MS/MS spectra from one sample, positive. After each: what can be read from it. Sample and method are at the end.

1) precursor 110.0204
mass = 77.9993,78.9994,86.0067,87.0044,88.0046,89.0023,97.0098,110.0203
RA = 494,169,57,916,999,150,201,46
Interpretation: Not annotated. RT 5.8 min.

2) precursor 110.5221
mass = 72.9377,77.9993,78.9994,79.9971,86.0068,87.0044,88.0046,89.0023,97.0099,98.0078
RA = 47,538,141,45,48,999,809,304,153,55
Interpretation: Not annotated. RT 5.9 min.

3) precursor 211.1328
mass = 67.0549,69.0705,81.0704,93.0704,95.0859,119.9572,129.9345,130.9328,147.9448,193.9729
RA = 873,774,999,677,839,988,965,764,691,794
label = C5H7+ loss of C7H12O3,C5H9+ loss of C7H10O3,C6H9+ loss of C6H10O3,C7H9+ loss of C5H10O3,C7H11+ loss of C5H8O3,-,-,-,-,-
Interpretation: The ion is C12H19O3+. RT 5.9 min.

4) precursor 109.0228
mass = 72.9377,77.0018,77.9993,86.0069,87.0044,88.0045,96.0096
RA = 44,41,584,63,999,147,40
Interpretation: No confident match or formula. RT 5.9 min.

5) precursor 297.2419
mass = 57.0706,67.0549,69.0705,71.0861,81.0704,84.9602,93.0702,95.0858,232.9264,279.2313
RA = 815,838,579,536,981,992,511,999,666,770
label = C4H9+,C5H7+,C5H9+,C5H11+,C6H9+,-,C7H9+,C7H11+,-,C18H31O2+ loss of H2O
Interpretation: The ion is C18H33O3+. RT 5.9 min.

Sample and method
Organism or sample type: Mus musculus
Mass spectrometer: Q Exactive
Study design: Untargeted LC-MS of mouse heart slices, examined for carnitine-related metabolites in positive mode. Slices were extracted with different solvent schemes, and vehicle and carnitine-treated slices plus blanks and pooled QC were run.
Extract: methanol-water (1:1)
Treatment: vehicle
Method: C8 column, positive mode, Q Exactive
Latitude and longitude as deposited: 35.19 N, 97.44 W
Material: heart slices
Dataset: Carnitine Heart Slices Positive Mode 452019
